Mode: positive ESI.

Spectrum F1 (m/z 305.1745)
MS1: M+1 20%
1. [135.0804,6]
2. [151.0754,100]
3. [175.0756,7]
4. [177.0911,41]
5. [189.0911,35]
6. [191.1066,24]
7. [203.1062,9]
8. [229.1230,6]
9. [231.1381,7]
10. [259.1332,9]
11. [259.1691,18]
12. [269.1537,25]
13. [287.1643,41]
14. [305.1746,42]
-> Ion formula C18H25O4+; adduct and structure open. Likely class: Benzopyrans. Retention time: 14.3 min. CE 30.
Peak formulas, by exact mass: 305.1746: C18H25O4+ precursor; 287.1643: C18H23O3+ loss of H2O; 269.1537: C18H21O2+ loss of 2 H2O; 259.1691: C17H23O2+ loss of CH2O2; 259.1332: C16H19O3+ loss of C2H6O; 231.1381: C15H19O2+ loss of C3H6O2; 229.1230: C15H17O2+ loss of C3H8O2; 203.1062: C13H15O2+; 191.1066: C12H15O2+; 189.0911: C12H13O2+; 177.0911: C11H13O2+; 175.0756: C11H11O2+; 151.0754: C9H11O2+; 135.0804: C9H11O+

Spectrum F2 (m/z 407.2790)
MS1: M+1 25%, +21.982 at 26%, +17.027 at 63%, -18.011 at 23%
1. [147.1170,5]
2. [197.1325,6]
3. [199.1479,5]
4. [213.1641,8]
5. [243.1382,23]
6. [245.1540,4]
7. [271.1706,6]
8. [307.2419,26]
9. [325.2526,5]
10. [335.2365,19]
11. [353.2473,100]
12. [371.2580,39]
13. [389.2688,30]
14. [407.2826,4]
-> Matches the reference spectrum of 3-alpha-7-beta-12-keto. Formula C24H38O5, ion [M+H]+, structure CC(CCC(=O)O)C1CCC2C3C(O)CC4CC(O)CCC4(C)C3CC(=O)C12C. Retention time: 14.3 min. CE 30.
Peak formulas, by exact mass: 407.2826: C24H39O5+ precursor; 389.2688: C24H37O4+ loss of H2O; 371.2580: C24H35O3+ loss of 2 H2O; 353.2473: C24H33O2+ loss of 3 H2O; 335.2365: C24H31O+ loss of H8O4; 325.2526: C23H33O+ loss of CH6O4; 307.2419: C23H31+; 245.1540: C16H21O2+; 213.1641: C16H21+; 199.1479: C15H19+; 197.1325: C15H17+; 147.1170: C11H15+

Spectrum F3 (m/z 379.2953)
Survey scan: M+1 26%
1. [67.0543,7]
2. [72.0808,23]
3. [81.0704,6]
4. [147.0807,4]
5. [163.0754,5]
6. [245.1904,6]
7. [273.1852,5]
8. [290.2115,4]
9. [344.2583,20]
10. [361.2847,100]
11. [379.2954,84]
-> C22H39N2O3+; most likely C22H38N2O3 as [M+H]+. No structure assigned. Retention time: 14.3 min. CE 30.
Peak formulas, by exact mass: 379.2954: C22H39N2O3+ precursor; 361.2847: C22H37N2O2+ loss of H2O; 344.2583: C22H34NO2+ loss of H2O + NH3; 290.2115: C18H28NO2+ loss of C4H11NO; 245.1904: C17H25O+; 163.0754: C10H11O2+; 147.0807: C10H11O+; 81.0704: C6H9+; 72.0808: C4H10N+; 67.0543: C5H7+

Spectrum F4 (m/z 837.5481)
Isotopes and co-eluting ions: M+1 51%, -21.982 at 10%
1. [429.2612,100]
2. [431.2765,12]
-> Not annotated. Retention time: 14.3 min. CE 30.

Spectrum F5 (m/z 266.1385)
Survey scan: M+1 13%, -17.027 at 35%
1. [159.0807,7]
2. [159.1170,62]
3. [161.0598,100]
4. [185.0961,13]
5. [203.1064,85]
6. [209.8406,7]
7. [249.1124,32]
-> C14H20NO4+; most likely C14H16O4 as [M+NH4]+. No structure assigned. Retention time: 14.3 min. CE 30.
Peak formulas, by exact mass: 249.1124: C14H17O4+ loss of NH3; 203.1064: C13H15O2+ loss of CH5NO2; 185.0961: C13H13O+ loss of CH7NO3; 161.0598: C10H9O2+; 159.1170: C12H15+; 159.0807: C11H11O+

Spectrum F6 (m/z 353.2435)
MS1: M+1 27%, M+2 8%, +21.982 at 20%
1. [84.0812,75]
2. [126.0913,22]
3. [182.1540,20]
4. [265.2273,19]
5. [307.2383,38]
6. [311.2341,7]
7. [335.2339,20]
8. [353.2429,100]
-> Best ion formula, uncertain: C19H33N2O4+. Retention time: 14.3 min. CE 30.
Peak formulas, by exact mass: 353.2429: C19H33N2O4+ precursor; 335.2339: C19H31N2O3+ loss of H2O; 311.2341: C17H31N2O3+ loss of C2H2O; 307.2383: C18H31N2O2+ loss of CH2O2; 265.2273: C16H29N2O+ loss of C3H4O3; 182.1540: C11H20NO+; 126.0913: C7H12NO+; 84.0812: C5H10N+

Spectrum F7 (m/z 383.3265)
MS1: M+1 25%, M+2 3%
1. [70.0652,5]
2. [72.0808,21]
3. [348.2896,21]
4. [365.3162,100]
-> C22H43N2O3+; most likely C22H42N2O3 as [M+H]+. No structure assigned. Retention time: 14.3 min. CE 30.
Peak formulas, by exact mass: 365.3162: C22H41N2O2+ loss of H2O; 348.2896: C22H38NO2+ loss of H2O + NH3; 72.0808: C4H10N+; 70.0652: C4H8N+

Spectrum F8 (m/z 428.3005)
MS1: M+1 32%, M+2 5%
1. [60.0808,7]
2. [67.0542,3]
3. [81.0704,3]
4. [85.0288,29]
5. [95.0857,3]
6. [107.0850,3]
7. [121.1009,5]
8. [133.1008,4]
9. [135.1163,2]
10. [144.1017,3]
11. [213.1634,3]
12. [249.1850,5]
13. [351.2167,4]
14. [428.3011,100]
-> CAR 16:2;O2, C23H41NO6, [M+H]+; acylcarnitine by its class-specific fragments. Retention time: 14.3 min. CE 30.
Peak formulas, by exact mass: 428.3011: C23H42NO6+ precursor; 351.2167: C20H31O5+ loss of C3H11NO; 249.1850: C16H25O2+; 213.1634: C16H21+; 144.1017: C7H14NO2+; 135.1163: C10H15+; 133.1008: C10H13+; 121.1009: C9H13+; 107.0850: C8H11+; 95.0857: C7H11+; 85.0288: C4H5O2+; 81.0704: C6H9+; 67.0542: C5H7+; 60.0808: C3H10N+

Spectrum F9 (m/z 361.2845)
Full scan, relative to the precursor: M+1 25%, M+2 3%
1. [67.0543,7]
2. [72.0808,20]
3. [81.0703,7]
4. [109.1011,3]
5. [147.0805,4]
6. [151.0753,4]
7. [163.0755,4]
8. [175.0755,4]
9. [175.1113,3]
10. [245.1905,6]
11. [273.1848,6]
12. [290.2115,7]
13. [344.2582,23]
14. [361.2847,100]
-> Ion formula C22H37N2O2+; adduct and structure open. Retention time: 14.3 min. CE 30.
Peak formulas, by exact mass: 361.2847: C22H37N2O2+ precursor; 344.2582: C22H34NO2+ loss of NH3; 290.2115: C18H28NO2+ loss of C4H9N; 273.1848: C18H25O2+ loss of C4H12N2; 245.1905: C17H25O+; 175.1113: C12H15O+; 175.0755: C11H11O2+; 163.0755: C10H11O2+; 151.0753: C9H11O2+; 147.0805: C10H11O+; 109.1011: C8H13+; 81.0703: C6H9+; 72.0808: C4H10N+; 67.0543: C5H7+

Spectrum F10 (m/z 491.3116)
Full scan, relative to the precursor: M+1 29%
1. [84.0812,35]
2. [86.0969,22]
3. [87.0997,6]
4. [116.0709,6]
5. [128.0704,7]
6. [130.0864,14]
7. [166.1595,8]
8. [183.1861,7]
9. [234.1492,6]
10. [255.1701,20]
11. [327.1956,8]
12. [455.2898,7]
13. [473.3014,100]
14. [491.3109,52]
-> Formula only (level 4): ion C27H43N2O6+; adduct uncertain. Retention time: 14.4 min. CE 30.
Peak formulas, by exact mass: 491.3109: C27H43N2O6+ precursor; 473.3014: C27H41N2O5+ loss of H2O; 455.2898: C27H39N2O4+ loss of 2 H2O; 327.1956: C21H27O3+; 255.1701: C13H23N2O3+; 234.1492: C14H20NO2+; 183.1861: C11H23N2+; 166.1595: C11H20N+; 130.0864: C6H12NO2+; 128.0704: C6H10NO2+; 116.0709: C5H10NO2+; 86.0969: C5H12N+; 84.0812: C5H10N+

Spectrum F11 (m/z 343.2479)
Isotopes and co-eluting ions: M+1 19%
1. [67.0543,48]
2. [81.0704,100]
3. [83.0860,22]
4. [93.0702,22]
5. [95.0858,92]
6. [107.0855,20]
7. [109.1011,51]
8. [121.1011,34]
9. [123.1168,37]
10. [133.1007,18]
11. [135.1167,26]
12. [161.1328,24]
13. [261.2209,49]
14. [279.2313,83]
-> C19H35O5+; most likely C19H34O5 as [M+H]+. No structure assigned. Retention time: 14.4 min. CE 30.
Structure candidates for C19H34O5 [M+H]+, most likely first: 8-oxononadecanedioic acid, O=C(O)CCCCCCCCCCC(=O)CCCCCCC(=O)O, p=0.07; 10-oxononadecanedioic acid, O=C(O)CCCCCCCCC(=O)CCCCCCCCC(=O)O (in silico), p=0.07; 2,2,14,14-tetramethyl-8-oxopentadecanedioic acid, CC(C)(CCCCCC(=O)CCCCCC(C)(C)C(=O)O)C(=O)O, p=0.03; other, p=0.83
Peak formulas, by exact mass: 279.2313: C18H31O2+ loss of CH2O2 + H2O; 261.2209: C18H29O+ loss of CH6O4; 161.1328: C12H17+; 135.1167: C10H15+; 133.1007: C10H13+; 123.1168: C9H15+; 121.1011: C9H13+; 109.1011: C8H13+; 107.0855: C8H11+; 95.0858: C7H11+; 93.0702: C7H9+; 83.0860: C6H11+; 81.0704: C6H9+; 67.0543: C5H7+

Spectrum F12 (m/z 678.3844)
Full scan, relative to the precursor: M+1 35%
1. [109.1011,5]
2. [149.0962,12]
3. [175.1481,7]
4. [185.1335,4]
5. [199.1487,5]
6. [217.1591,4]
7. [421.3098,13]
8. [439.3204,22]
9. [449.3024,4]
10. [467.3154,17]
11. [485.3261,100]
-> C36H56NO11+; most likely C36H52O11 as [M+NH4]+. No structure assigned. Retention time: 14.4 min. CE 30.
Peak formulas, by exact mass: 485.3261: C30H45O5+; 467.3154: C30H43O4+; 439.3204: C29H43O3+; 421.3098: C29H41O2+; 217.1591: C15H21O+; 199.1487: C15H19+; 185.1335: C14H17+; 175.1481: C13H19+; 149.0962: C10H13O+; 109.1011: C8H13+

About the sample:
Mass spectrometer: Thermo Q Exactive Orbitrap
This injection: run type: pooled QC; chromatography: Reversed phase; Thermo Hypersil GOLD aQ (100 x 2.1mm,1.9um); material: Feces
Data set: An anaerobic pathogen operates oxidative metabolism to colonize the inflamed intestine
